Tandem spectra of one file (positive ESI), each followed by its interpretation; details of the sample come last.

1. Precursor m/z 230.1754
{212.165, 100} C12H22NO2+ loss of H2O
{149.133, 23} C11H17+ loss of CH7NO3
{166.159, 21} C11H20N+ loss of CH2O2 + H2O
{195.139, 18} C12H19O2+ loss of H2O + NH3
{126.128, 15} C8H16N+
{93.070, 14} C7H9+
{213.169, 13}
{107.086, 13} C8H11+
{121.101, 12} C9H13+
{194.154, 10} C12H20NO+ loss of 2 H2O
{81.070, 10} C6H9+
{97.065, 10} C6H9O+
{72.081, 9} C4H10N+
{83.086, 9} C6H11+
{69.070, 8} C5H9+
{95.086, 8} C7H11+
{67.055, 8} C5H7+
{86.097, 7} C5H12N+
{109.101, 7} C8H13+
{125.096, 7} C8H13O+
{111.081, 7} C7H11O+
{184.171, 6} C11H22NO+ loss of CH2O2
{91.892, 6}
{208.955, 6}
{217.953, 5}
{135.117, 5} C10H15+ loss of C2H9NO3
{211.891, 5}
{154.093, 5}
Likely formula C12H23NO3 ([M+H]+, ion C12H24NO3+). Likely class: Fatty Acyls. RT 3.5 min.
Possible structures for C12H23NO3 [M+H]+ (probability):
  12-amino-12-oxododecanoic acid, NC(=O)CCCCCCCCCCC(=O)O (in silico) 0.21
  none of these 0.79

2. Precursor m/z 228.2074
{72.081, 100} C4H10N+
{149.060, 80}
{183.150, 60} C10H19N2O+ loss of C2H7N
{156.139, 46} C9H18NO+ loss of C3H8N2
{105.034, 18} C7H5O+
{90.977, 12}
{109.102, 8} C8H13+
{186.149, 7}
{126.128, 7} C8H16N+
{86.097, 7} C5H12N+
{150.064, 7}
{95.086, 6} C7H11+
{211.134, 6}
{169.086, 6}
{57.071, 6} C4H9+
{73.085, 6}
{154.123, 5} C9H16NO+ loss of C3H10N2
{184.153, 5}
{192.078, 5}
{107.086, 5} C8H11+
{113.060, 5}
{123.080, 5} C8H11O+
{95.050, 4} C6H7O+
{93.070, 4} C7H9+
{107.010, 4}
{82.096, 4}
{63.051, 4}
{155.056, 4}
The ion is C12H26N3O+. RT 3.2 min.

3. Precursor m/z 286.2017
{85.029, 100} C4H5O2+
{286.202, 40} C15H28NO4+ precursor
{60.081, 10} C3H10N+
{227.128, 10} C12H19O4+ loss of C3H9N
{97.101, 5} C7H13+
{86.032, 4}
{144.102, 3}
{125.096, 3}
The ion is C15H28NO4+. RT 3.1 min.

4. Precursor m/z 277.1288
{157.050, 100} C7H9O4+
{133.050, 15} C5H9O4+
{129.019, 10} C5H5O4+
{80.948, 9}
{158.053, 8}
{105.018, 7} C3H5O4+
{115.039, 4} C5H7O3+
{139.003, 3}
{203.092, 3} C9H15O5+ loss of C3H6O2
{185.045, 2}
Neutral formula C12H20O7 ([M+H]+); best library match Triethyl citrate, SMILES CCOC(=O)CC(O)(CC(=O)OCC)C(=O)OCC. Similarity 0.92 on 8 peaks. RT 3.6 min.

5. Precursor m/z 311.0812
{311.081, 100} C12H15N4O4S+ precursor
{156.077, 73} C6H10N3O2+
{156.012, 64} C6H6NO2S+
{108.045, 34} C6H6NO+
{92.050, 19} C6H6N+
{245.104, 17} C12H13N4O2+ loss of H2O2S
{218.023, 11} C6H8N3O4S+ loss of C6H7N
{157.080, 5}
{155.069, 5}
{157.015, 4}
{154.062, 3} C6H8N3O2+
{173.059, 3}
{246.107, 3}
{109.048, 2}
{127.051, 2} C5H7N2O2+
{230.080, 2}
{68.050, 2}
{158.007, 2}
[M+H]+ of Sulfadimethoxine (C12H14N4O4S); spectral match. COc1cc(NS(=O)(=O)c2ccc(N)cc2)nc(OC)n1 The spectrum does not separate it from Sulfadoxine (COc1ncnc(NS(=O)(=O)c2ccc(N)cc2)c1OC). (Benzene and substituted derivatives). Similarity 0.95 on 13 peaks. RT 3.4 min.

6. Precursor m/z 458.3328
{59.050, 100} C3H7O+
{89.060, 64} C4H9O2+
{103.075, 53} C5H11O2+
{147.102, 31} C7H15O3+
{133.086, 17} C6H13O3+
{101.060, 12} C5H9O2+
{161.117, 11} C8H17O3+
{205.144, 11} C10H21O4+
{87.044, 9} C4H7O2+
{117.091, 9} C6H13O2+
{383.293, 7}
{137.063, 6}
{423.240, 6}
{196.838, 6}
{264.884, 6}
{436.797, 5}
{233.250, 5}
{177.121, 5}
{214.947, 5}
{90.045, 5}
{64.088, 5}
{70.031, 4}
Likely formula C21H44O9 ([M+NH4]+, ion C21H48NO9+). Likely class: Organooxygen compounds. RT 3.3 min.
Possible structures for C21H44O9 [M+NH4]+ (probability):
  CCCCOCCOCCOCCOCCOCCOCCOCCOCCOC 0.17
  none of these 0.83

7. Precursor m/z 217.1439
{93.070, 100} C7H9+
{80.948, 85}
{121.101, 74} C9H13+ loss of C2H8O4
{157.086, 55} C8H13O3+ loss of C3H8O
{111.081, 45} C7H11O+
{90.977, 41}
{125.060, 34}
{88.076, 33}
{167.107, 31} C10H15O2+ loss of CH6O2
{82.945, 27}
{200.202, 26}
{181.123, 26} C11H17O2+ loss of 2 H2O
{97.065, 25} C6H9O+
{71.050, 21} C4H7O+
{69.070, 20} C5H9+
{143.071, 17} C7H11O3+ loss of C4H10O
{149.096, 15} C10H13O+ loss of CH8O3
{69.034, 15} C4H5O+
{95.086, 14} C7H11+
{83.049, 13} C5H7O+
{106.086, 13}
{199.170, 12}
{85.065, 12} C5H9O+
{67.055, 12} C5H7+
{81.070, 12} C6H9+
{102.092, 12}
{123.081, 10} C8H11O+ loss of C3H10O3
{89.060, 10} C4H9O2+
Likely formula C11H20O4 ([M+H]+, ion C11H21O4+). RT 3.1 min.
Possible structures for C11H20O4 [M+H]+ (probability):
  COC(=O)C(C)C1CCC(CC(C)O)O1 0.29
  COC(=O)C(C)C1CCC(C(C)CO)O1 0.05
  methyl 2-(4-hydroxy-2,6-dimethyloxan-4-yl)propanoate, COC(=O)C(C)C1(O)CC(C)OC(C)C1 0.05
  methyl 4-hydroxy-2-methyl-4-(5-methyloxolan-2-yl)butanoate, COC(=O)C(C)CC(O)C1CCC(C)O1 0.03
  COC(=O)C(C)C1CCC(C)C(CO)O1 0.03
  none of these 0.55

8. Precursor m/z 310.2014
{85.029, 100} C4H5O2+
{310.202, 29} C17H28NO4+ precursor
{101.060, 15} C5H9O2+
{250.178, 13}
{121.102, 8} C9H13+
{60.081, 7} C3H10N+
{93.070, 6} C7H9+
{251.128, 5} C14H19O4+ loss of C3H9N
{105.070, 5} C8H9+
{144.102, 5} C7H14NO2+
{149.097, 5} C10H13O+
{131.086, 5} C10H11+
{107.086, 4}
{157.050, 3}
{103.039, 3}
{86.032, 3}
{81.070, 3}
{123.080, 2}
{123.042, 2}
{79.055, 2}
{67.055, 2}
{90.977, 2}
Lipid: CAR 10:3 (C17H27NO4, [M+H]+). RT 3.4 min.

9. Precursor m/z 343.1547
{163.076, 100} C10H11O2+
{105.034, 60} C7H5O+
{164.079, 17}
{91.893, 11}
{90.977, 7}
{89.060, 7}
{106.037, 7}
{158.206, 5}
{246.137, 4}
{207.055, 4}
{262.072, 4}
{117.912, 3}
{137.082, 3}
{122.912, 3}
The ion is C20H23O5+. Another ion of the same compound would help confirm this. RT 3.0 min.

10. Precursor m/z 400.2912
{89.060, 100} C4H9O2+
{59.050, 99} C3H7O+
{103.076, 65} C5H11O2+
{147.102, 48} C7H15O3+
{133.086, 30} C6H13O3+
{101.060, 16} C5H9O2+
{383.264, 14} C18H39O8+ loss of NH3
{161.118, 13} C8H17O3+
{87.044, 11} C4H7O2+
{128.954, 7}
{353.370, 6}
{104.079, 6}
{100.943, 6}
{65.041, 5}
{57.034, 5} C3H5O+
{51.028, 5}
Likely formula C18H38O8 ([M+NH4]+, ion C18H42NO8+). Likely class: Organooxygen compounds. RT 3.0 min.

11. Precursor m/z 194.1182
{194.118, 100} C11H16NO2+ precursor
{135.044, 52} C8H7O2+ loss of C3H9N
{89.060, 27}
{58.066, 22} C3H8N+
{137.096, 13} C9H13O+ loss of C2H3NO
{135.117, 12} C10H15+ loss of CHNO2
{121.101, 10} C9H13+ loss of C2H3NO2
{130.017, 7}
{163.039, 6}
{177.128, 5}
{149.133, 5}
{133.086, 4}
{72.081, 4} C4H10N+
{126.128, 4}
{172.978, 4}
{73.029, 4} C3H5O2+
{131.951, 4}
{93.070, 3} C7H9+
{149.060, 3} C9H9O2+ loss of C2H7N
{149.962, 3}
{59.050, 3} C3H7O+
{125.964, 3}
{102.022, 3}
{151.097, 3}
{86.097, 2} C5H12N+
{141.971, 2}
{159.117, 2}
{83.930, 2}
The ion is C11H16NO2+. RT 3.7 min.
Possible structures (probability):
  (3-carboxyphenyl)methyl-trimethylazanium, C[N+](C)(C)Cc1cccc(C(=O)O)c1 as [M]+ 0.22
  (4-carboxyphenyl)methyl-trimethylazanium, C[N+](C)(C)Cc1ccc(C(=O)O)cc1 as [M]+ 0.17
  1,3-Benzodioxolylbutanamine, CCC(N)Cc1ccc2c(c1)OCO2 as [M+H]+ 0.11
  C[N+](C)(C)CC(=O)c1ccc(O)cc1 as [M]+ (in silico) 0.03
  none of these 0.47

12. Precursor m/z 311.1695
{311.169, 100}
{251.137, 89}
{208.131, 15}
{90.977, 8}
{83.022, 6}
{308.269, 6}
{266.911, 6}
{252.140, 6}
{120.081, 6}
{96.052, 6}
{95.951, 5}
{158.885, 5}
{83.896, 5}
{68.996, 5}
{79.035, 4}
Unknown. RT 3.0 min.

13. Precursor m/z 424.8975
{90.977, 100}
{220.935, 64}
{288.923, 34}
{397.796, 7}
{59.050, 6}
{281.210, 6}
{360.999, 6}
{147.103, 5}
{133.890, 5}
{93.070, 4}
No confident match or formula. RT 3.7 min.

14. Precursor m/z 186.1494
{154.123, 100} C9H16NO+ loss of CH4O
{186.149, 58} C10H20NO2+ precursor
{109.101, 43} C8H13+ loss of C2H7NO2
{56.050, 27} C3H6N+
{137.097, 16} C9H13O+ loss of CH7NO
{95.086, 14} C7H11+ loss of C3H9NO2
{67.055, 13} C5H7+
{69.070, 12} C5H9+
{155.126, 10}
{119.086, 10} C9H11+ loss of CH9NO2
{123.081, 10} C8H11O+ loss of C2H9NO
{109.065, 9} C7H9O+ loss of C3H11NO
{81.070, 8} C6H9+
{93.070, 7} C7H9+ loss of C3H11NO2
{91.054, 7} C7H7+ loss of C3H13NO2
{136.113, 7} C9H14N+ loss of CH6O2
{98.096, 6} C6H12N+ loss of C4H8O2
{84.960, 6}
{72.081, 6} C4H10N+
{111.117, 5} C8H15+ loss of C2H5NO2
{70.066, 4} C4H8N+
{125.097, 4} C8H13O+ loss of C2H7NO
{83.086, 4} C6H11+
{141.092, 4}
{73.040, 4}
{115.123, 4}
{111.081, 3}
{130.159, 3}
Likely formula C10H19NO2 ([M+H]+, ion C10H20NO2+). RT 3.1 min.
Possible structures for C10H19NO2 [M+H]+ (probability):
  methyl 2-[1-(aminomethyl)cyclohexyl]acetate, COC(=O)CC1(CN)CCCCC1 0.23
  none of these 0.77

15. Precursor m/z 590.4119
{89.060, 100} C4H9O2+
{59.050, 44} C3H7O+
{133.086, 44} C6H13O3+
{101.060, 21} C5H9O2+
{147.102, 17} C7H15O3+
{103.075, 16} C5H11O2+
{87.044, 14} C4H7O2+
{205.144, 11} C10H21O4+
{91.891, 11}
{99.961, 9}
{586.051, 9}
{258.313, 8}
{283.320, 8}
{565.388, 8}
{147.936, 8}
{177.112, 8} C8H17O4+
{164.887, 7}
{55.054, 6} C4H7+
{52.045, 5}
Likely formula C27H56O12 ([M+NH4]+, ion C27H60NO12+). Likely class: Organooxygen compounds. RT 3.4 min.

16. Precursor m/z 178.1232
{178.123, 100} C11H16NO+ precursor
{119.050, 49} C8H7O+ loss of C3H9N
{73.029, 29}
{58.066, 18} C3H8N+
{137.096, 17} C9H13O+ loss of C2H3N
{59.050, 12} C3H7O+
{121.065, 11} C8H9O+ loss of C3H7N
{91.054, 10} C7H7+ loss of C4H9NO
{147.045, 8}
{88.022, 7}
{89.060, 7}
{131.975, 7}
{64.978, 7}
{135.055, 5}
{61.907, 4}
The ion is C11H16NO+. RT 3.1 min.
Possible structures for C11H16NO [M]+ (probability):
  trimethyl(phenacyl)azanium, C[N+](C)(C)CC(=O)c1ccccc1 0.21
  (2-formylphenyl)methyl-trimethylazanium, C[N+](C)(C)Cc1ccccc1C=O 0.14
  (3-formylphenyl)methyl-trimethylazanium, C[N+](C)(C)Cc1cccc(C=O)c1 0.10
  (4-formylphenyl)methyl-trimethylazanium, C[N+](C)(C)Cc1ccc(C=O)cc1 0.03
  none of these 0.52

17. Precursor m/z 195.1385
{89.060, 100}
{137.097, 77} C9H13O+ loss of C3H6O
{121.101, 52} C9H13+ loss of C3H6O2
{135.044, 39}
{195.139, 36} C12H19O2+ precursor
{73.029, 27} C3H5O2+
{133.087, 26}
{58.066, 19}
{153.139, 19}
{135.117, 18} C10H15+ loss of C2H4O2
{111.081, 17} C7H11O+ loss of C5H8O
{131.952, 17}
{149.133, 16} C11H17+ loss of CH2O2
{172.978, 15}
{136.048, 15}
{177.128, 14} C12H17O+ loss of H2O
{126.972, 14}
{149.962, 13}
{109.102, 13} C8H13+ loss of C4H6O2
{119.086, 12} C9H11+ loss of C3H8O2
{123.081, 12} C8H11O+ loss of C4H8O
{107.086, 12} C8H11+ loss of C4H8O2
{85.065, 12} C5H9O+
{125.965, 12}
{93.070, 11} C7H9+
{159.117, 10} C12H15+ loss of 2 H2O
{95.086, 9} C7H11+
{81.070, 7} C6H9+
The ion is C12H19O2+. RT 3.6 min.

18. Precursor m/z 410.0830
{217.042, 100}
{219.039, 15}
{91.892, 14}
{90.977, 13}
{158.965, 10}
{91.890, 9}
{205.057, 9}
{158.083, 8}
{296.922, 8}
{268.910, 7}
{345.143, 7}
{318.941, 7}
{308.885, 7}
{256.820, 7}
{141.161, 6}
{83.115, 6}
No confident match or formula. RT 3.7 min.

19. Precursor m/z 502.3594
{89.060, 100} C4H9O2+
{59.050, 81} C3H7O+
{103.075, 44} C5H11O2+
{147.102, 40} C7H15O3+
{133.086, 30} C6H13O3+
{101.060, 23} C5H9O2+
{87.044, 15} C4H7O2+
{90.977, 11}
{91.891, 9}
{489.841, 8}
{197.082, 7} C10H13O4+
{73.029, 7} C3H5O2+
{126.084, 7}
{111.087, 7}
{236.080, 7}
{147.134, 6}
{85.877, 6}
{149.034, 6}
{220.778, 6}
{89.991, 6}
{174.063, 6}
{147.097, 6}
{84.880, 6}
Likely formula C23H48O10 ([M+NH4]+, ion C23H52NO10+). Likely class: Organooxygen compounds. RT 3.3 min.
Possible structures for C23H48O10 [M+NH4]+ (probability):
  CCCCOCCOCCOCCOCCOCCOCCOCCOCCOCCOC 0.45
  CCCCCOCCOCCOCCOCCOCCOCCOCCOCCOCCO 0.03
  none of these 0.52

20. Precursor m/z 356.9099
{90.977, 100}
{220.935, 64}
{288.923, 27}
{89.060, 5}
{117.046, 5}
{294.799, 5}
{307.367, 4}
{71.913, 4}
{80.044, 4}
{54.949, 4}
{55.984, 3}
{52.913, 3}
Not annotated. RT 3.5 min.

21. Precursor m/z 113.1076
{96.081, 100} C6H10N+ loss of NH3
{70.066, 78} C4H8N+ loss of C2H5N
{113.108, 36} C6H13N2+ precursor
{69.045, 35} C3H5N2+ loss of C3H8
{72.938, 34}
{71.030, 34}
{72.081, 32} C4H10N+ loss of C2H3N
{85.076, 28} C4H9N2+ loss of C2H4
{68.050, 21} C4H6N+ loss of C2H7N
{86.060, 18}
{58.066, 12} C3H8N+ loss of C3H5N
{79.054, 12}
{80.035, 11}
{97.084, 8}
{90.948, 8}
{55.018, 7}
{67.055, 7} C5H7+ loss of CH6N2
{56.050, 6} C3H6N+ loss of C3H7N
{86.097, 6} C5H12N+ loss of HCN
{96.045, 6}
{81.072, 4}
{55.055, 4} C4H7+ loss of C2H6N2
{60.971, 4}
{58.073, 4}
{60.050, 4}
The ion is C6H13N2+. RT 3.4 min.

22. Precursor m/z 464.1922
{288.160, 100} C17H22NO3+
{203.071, 65} C12H11O3+
{289.163, 19}
{137.060, 12} C8H9O2+
{204.074, 10}
{112.076, 4}
{86.097, 3}
{175.076, 3}
{84.081, 3}
Likely formula C23H29NO9 ([M+H]+, ion C23H30NO9+). Likely class: Organooxygen compounds. RT 3.4 min.
Possible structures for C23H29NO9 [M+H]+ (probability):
  COc1cc(C=CC=CC(=O)N2CCCCC2)ccc1OC1OC(C(=O)O)C(O)C(O)C1O (in silico) 0.21
  COc1ccc(C=CC=CC(=O)N2CCCCC2)cc1OC1OC(C(=O)O)C(O)C(O)C1O (in silico) 0.03
  none of these 0.76

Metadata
Organism: Homo sapiens
Acquired on: Q Exactive
Material: serum
Project: U19 T1000 Serum Untargeted Metabolomics
